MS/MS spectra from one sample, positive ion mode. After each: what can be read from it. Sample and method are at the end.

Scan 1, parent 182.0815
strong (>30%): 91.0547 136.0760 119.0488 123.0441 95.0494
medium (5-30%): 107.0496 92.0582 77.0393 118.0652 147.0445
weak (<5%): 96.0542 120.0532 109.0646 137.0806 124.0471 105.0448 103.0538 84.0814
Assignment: [M+H]+ of Tyrosine (C9H11NO3); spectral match. NC(Cc1ccc(O)cc1)C(=O)O. Class: Carboxylic acids and derivatives. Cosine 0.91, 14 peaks. tR 0.4 min.

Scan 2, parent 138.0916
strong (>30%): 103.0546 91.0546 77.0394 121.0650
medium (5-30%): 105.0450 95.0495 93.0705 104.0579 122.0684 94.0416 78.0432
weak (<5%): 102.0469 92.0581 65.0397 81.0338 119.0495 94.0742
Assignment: Tyramine, C8H11NO, [M+H]+, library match (level 2). SMILES c1cc(CCN)ccc1O Could also be m-Tyramine (NCCc1cccc(O)c1). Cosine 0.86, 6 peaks. tR 0.4 min.

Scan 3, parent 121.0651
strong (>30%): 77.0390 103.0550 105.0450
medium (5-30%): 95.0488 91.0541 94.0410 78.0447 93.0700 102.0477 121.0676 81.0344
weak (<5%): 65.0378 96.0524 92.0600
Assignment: Ion formula C8H9O+; adduct and structure open. Confidence 1.00. tR 0.4 min.

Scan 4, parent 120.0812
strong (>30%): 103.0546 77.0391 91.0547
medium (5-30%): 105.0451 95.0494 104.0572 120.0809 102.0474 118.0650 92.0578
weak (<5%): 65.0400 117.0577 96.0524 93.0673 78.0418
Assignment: Ion formula C8H10N+; adduct and structure open. Confidence 1.00. tR 0.6 min.

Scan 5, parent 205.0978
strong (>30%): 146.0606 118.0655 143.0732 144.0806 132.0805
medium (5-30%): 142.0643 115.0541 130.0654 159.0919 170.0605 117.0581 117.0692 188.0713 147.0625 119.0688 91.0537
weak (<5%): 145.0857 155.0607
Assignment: Neutral formula C11H12N2O2 ([M+H]+); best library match Tryptophan, SMILES c1ccc2[nH]cc(CC(N)C(=O)O)c2c1. Class: Indoles and derivatives. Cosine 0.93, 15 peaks. tR 1.3 min.

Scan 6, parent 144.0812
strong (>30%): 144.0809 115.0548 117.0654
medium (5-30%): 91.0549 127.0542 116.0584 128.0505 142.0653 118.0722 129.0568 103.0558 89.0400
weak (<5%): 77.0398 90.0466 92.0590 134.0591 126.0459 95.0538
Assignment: Ion formula C10H10N+; adduct and structure open. Likely class: Indoles and derivatives. Confidence 1.00. tR 1.7 min.

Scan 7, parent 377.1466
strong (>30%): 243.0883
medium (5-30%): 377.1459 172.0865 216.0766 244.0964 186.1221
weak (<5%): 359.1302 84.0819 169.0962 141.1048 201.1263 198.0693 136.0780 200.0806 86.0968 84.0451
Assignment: [M+H]+ of C17H20N4O6. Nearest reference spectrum Riboflavin, OC(CO)C(O)C(O)Cn1c2nc(=O)[nH]c(=O)c-2nc2cc(C)c(C)cc21; the fit is partial, so an isomer is as likely. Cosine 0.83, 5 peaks. tR 3.0 min.

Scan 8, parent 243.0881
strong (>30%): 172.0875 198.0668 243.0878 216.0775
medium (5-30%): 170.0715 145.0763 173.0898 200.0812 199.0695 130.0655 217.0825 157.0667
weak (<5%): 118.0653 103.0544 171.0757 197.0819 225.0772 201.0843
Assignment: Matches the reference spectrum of lumichrome. Formula C12H10N4O2, ion [M+H]+, structure Cc1cc2nc3nc(O)nc(O)c3nc2cc1C. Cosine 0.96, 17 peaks. tR 3.7 min.

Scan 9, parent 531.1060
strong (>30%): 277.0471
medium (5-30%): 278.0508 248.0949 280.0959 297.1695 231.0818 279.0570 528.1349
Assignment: Fragments: 277.0471 C15H10NaO4+, 231.0818 C17H11O+. Ion formula C30H20NaO8+; adduct and structure open. Confidence 0.95. tR 4.1 min.

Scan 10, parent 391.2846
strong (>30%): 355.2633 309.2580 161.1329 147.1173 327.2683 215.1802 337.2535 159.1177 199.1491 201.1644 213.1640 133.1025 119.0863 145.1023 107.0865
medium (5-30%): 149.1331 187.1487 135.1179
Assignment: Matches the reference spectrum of 12-Ketolithocholic acid. Formula C24H38O4, ion [M+H]+, structure C1CC2C(CC(=O)C3(C)C(C(C)CCC(=O)O)CCC23)C2(C)CCC(O)CC12. Class: Steroids and steroid derivatives. tR 5.6 min.

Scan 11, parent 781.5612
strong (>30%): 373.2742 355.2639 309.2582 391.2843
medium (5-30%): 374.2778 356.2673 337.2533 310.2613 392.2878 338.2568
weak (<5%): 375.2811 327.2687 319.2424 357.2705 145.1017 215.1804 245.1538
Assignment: Ion formula C48H77O8+; adduct and structure open. Likely class: Steroids and steroid derivatives. Confidence 1.00. tR 5.8 min.

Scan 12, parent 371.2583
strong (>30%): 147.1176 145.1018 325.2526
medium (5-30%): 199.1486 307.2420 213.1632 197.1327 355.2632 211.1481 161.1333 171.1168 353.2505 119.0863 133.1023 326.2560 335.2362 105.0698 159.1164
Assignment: Peaks explained: 147.1176 C11H15+, 145.1018 C11H13+. Ion formula C24H35O3+; adduct and structure open. Likely class: Steroids and steroid derivatives. Confidence 1.00. tR 5.9 min.

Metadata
Source: Acinonyx jubatus
MS platform: maXis
Study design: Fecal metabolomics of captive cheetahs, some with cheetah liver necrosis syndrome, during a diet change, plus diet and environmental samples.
Health: healthy
Material: feces
Time: day 5 of diet change
Data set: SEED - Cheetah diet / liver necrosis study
